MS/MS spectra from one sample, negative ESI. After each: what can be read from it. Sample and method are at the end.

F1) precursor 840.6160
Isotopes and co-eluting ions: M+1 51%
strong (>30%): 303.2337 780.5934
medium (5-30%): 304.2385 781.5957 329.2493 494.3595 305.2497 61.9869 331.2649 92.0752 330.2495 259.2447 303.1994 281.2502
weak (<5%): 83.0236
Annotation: C47H87NO9P-; most likely C46H86NO7P as [M+HCOO]-. No structure assigned. Eluted at 871 s. Collision energy 24.

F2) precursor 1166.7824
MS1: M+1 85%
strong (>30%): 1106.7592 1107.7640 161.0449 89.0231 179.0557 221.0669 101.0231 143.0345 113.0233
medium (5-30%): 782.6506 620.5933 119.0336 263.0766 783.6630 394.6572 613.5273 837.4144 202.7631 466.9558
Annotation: Fragment formulas: 1106.7592 C58H108NO18-, 179.0557 C6H11O6-, 161.0449 C6H9O5-. The ion is C60H112NO20-. Eluted at 876 s. Collision energy 24.

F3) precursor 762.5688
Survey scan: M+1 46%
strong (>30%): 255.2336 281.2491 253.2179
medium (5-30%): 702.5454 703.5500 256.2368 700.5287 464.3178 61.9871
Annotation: Fragment formulas: 702.5454 C39H77NO7P-, 700.5287 C39H75NO7P-, 281.2491 C18H33O2-, 255.2336 C16H31O2-, 253.2179 C16H29O2-. C41H81NO9P-; most likely C40H80NO7P as [M+HCOO]-. No structure assigned. Eluted at 881 s. Collision energy 24.

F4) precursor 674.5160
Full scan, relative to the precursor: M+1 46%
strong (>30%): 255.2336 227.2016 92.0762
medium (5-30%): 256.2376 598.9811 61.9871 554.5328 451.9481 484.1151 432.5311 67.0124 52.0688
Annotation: The ion is C37H73NO7P-. Eluted at 881 s. Collision energy 24.

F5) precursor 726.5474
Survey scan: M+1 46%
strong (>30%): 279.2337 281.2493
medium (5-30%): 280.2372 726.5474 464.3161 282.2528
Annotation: C41H77NO7P-; most likely C41H78NO7P as [M-H]-. No structure assigned. Eluted at 882 s. Collision energy 24.

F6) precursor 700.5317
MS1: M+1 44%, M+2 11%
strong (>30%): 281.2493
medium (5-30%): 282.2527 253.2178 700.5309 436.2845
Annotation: The ion is C39H75NO7P-. Eluted at 885 s. Collision energy 24.

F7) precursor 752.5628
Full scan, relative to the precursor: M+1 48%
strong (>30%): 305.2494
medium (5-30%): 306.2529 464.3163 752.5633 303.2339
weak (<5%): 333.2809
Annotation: Fragment formulas: 464.3163 C23H47NO6P-, 333.2809 C22H37O2-, 305.2494 C20H33O2-, 303.2339 C20H31O2-. C43H79NO7P-; most likely C43H80NO7P as [M-H]-. No structure assigned. Eluted at 894 s. Collision energy 24.

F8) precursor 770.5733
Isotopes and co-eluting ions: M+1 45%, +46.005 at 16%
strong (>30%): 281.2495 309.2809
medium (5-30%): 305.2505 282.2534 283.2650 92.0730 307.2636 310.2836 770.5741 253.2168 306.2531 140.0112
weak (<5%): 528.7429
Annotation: Head-group and chain ions give phosphatidylethanolamine: PE 18:1_20:1, C43H82NO8P, [M-H]-. Chain lengths come from the fragments; sn-positions and double-bond positions are open. Eluted at 898 s. Collision energy 24.

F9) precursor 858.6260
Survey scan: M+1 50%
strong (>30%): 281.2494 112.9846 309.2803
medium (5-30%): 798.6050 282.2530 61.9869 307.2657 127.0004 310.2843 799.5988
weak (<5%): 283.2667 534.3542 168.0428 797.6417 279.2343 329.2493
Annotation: [M+HCOO]- of PC 18:1_20:1, C46H88NO8P (rule-based lipid annotation). Eluted at 899 s. Collision energy 24.

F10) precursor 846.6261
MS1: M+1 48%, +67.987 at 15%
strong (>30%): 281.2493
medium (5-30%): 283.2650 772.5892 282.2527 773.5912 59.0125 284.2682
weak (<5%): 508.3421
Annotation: [M+CH3COO]- of PC 18:0_18:1, C44H86NO8P (rule-based lipid annotation). Eluted at 901 s. Collision energy 24.

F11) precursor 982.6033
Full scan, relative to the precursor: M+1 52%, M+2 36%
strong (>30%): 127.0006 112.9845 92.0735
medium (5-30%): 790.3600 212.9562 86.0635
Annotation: Unassigned. Eluted at 904 s. Collision energy 24.

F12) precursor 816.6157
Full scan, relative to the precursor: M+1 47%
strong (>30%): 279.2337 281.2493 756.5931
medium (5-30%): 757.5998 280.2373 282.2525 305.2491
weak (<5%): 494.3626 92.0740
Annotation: Assigned ions: 756.5931 C43H83NO7P-, 281.2493 C18H33O2-, 279.2337 C18H31O2-. C45H87NO9P-; most likely C44H86NO7P as [M+HCOO]-. No structure assigned. Class: Glycerophospholipids. Eluted at 904 s. Collision energy 24.

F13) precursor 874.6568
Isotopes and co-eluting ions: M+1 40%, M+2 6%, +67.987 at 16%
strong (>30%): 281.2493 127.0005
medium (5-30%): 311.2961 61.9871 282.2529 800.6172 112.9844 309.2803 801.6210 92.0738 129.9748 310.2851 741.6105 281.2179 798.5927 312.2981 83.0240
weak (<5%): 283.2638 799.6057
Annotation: phosphatidylcholine; PC 18:1_20:0; C46H90NO8P; [M+CH3COO]-. Double-bond positions are not determined. Eluted at 906 s. Collision energy 24.

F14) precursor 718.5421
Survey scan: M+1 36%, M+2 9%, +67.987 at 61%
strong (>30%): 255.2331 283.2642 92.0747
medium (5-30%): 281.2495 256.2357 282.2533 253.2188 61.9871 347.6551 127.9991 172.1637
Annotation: Peaks explained: 283.2642 C18H35O2-, 281.2495 C18H33O2-, 255.2331 C16H31O2-. The ion is C39H77NO8P-. Class: Glycerophospholipids. Eluted at 906 s. Collision energy 24.

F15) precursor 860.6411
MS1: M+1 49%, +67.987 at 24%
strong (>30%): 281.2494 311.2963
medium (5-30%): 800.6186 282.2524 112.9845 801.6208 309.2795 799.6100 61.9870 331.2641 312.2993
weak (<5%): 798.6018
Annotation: [M+HCOO]- of PC 18:1_20:0, C46H90NO8P (rule-based lipid annotation). Eluted at 910 s. Collision energy 24.

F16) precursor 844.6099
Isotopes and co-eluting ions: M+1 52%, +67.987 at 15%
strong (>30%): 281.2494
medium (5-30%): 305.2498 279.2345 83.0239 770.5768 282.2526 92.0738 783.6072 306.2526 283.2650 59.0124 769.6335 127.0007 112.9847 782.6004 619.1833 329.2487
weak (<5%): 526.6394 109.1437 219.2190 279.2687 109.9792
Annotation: C46H87NO10P-; most likely C44H84NO8P as [M+CH3COO]-. No structure assigned. Eluted at 916 s. Collision energy 24.

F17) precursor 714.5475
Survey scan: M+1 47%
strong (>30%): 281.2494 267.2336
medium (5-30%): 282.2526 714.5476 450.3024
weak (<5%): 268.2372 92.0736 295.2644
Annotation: Fragment formulas: 295.2644 C19H35O2-, 281.2494 C18H33O2-, 267.2336 C17H31O2-. C40H77NO7P-; most likely C40H78NO7P as [M-H]-. No structure assigned. Class: Glycerophospholipids. Eluted at 917 s. Collision energy 24.

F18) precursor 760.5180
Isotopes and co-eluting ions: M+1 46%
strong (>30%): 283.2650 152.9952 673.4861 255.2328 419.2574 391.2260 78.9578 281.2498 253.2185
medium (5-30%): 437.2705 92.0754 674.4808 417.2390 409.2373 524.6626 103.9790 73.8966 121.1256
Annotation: Level 3: PS 34:1 | C40H76NO10P | [M-H]-. Eluted at 920 s. Collision energy 24.

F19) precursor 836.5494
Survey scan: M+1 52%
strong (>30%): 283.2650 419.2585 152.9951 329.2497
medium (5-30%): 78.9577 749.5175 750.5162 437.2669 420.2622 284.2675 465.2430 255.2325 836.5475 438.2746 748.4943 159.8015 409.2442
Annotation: Fragments are those of a phosphatidylserine. Mass fits PS 18:0_22:5, C46H80NO10P, as [M-H]-. Eluted at 920 s. Collision energy 24.

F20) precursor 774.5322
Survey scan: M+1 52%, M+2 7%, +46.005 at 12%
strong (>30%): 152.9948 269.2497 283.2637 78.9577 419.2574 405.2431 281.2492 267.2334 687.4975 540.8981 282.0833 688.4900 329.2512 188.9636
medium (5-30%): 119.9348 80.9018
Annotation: Level 3: PS 35:1 | C41H78NO10P | [M-H]-. Eluted at 921 s. Collision energy 24.

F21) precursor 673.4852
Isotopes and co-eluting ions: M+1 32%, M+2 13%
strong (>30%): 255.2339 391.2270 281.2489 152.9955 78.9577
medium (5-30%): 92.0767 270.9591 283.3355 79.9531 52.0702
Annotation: Level 3: PA 16:0_18:1 | C37H71O8P | [M-H]-. Co-elutes with F18, which gives this ion as a fragment: possibly formed in the source. Eluted at 922 s. Collision energy 24.

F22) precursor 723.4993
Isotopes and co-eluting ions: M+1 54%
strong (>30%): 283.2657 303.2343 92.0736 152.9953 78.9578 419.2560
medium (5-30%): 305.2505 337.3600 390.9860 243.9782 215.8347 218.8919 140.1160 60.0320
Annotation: Level 3: PA 18:0_20:4 | C41H73O8P | [M-H]-. Eluted at 923 s. Collision energy 24.

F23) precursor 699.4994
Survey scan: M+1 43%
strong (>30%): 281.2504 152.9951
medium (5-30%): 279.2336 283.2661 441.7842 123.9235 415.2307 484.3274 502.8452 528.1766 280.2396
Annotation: Head-group and chain ions give phosphatidic acid: PA 18:1_18:1, C39H73O8P, [M-H]-. Double-bond positions are not determined. Eluted at 923 s. Collision energy 24.

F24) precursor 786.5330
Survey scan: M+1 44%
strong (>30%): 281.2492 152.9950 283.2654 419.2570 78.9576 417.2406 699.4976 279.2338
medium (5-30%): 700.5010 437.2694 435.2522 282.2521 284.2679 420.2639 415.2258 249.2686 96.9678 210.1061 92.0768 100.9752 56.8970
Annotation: Assigned ions: 699.4976 C39H72O8P-, 419.2570 C21H40O6P-, 283.2654 C18H35O2-, 281.2492 C18H33O2-. Lipid: PS 36:2 (C42H78NO10P, [M-H]-). Eluted at 924 s. Collision energy 24.

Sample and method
Sample origin: Homo sapiens
Mass spectrometer: Thermo Q Exactive Orbitrap
Study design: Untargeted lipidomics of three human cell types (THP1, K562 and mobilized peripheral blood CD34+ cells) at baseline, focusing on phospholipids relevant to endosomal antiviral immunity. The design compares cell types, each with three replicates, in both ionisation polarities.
Strain: THP1
Material: cultured cells
Genotype: IFITM3 overexpression
Run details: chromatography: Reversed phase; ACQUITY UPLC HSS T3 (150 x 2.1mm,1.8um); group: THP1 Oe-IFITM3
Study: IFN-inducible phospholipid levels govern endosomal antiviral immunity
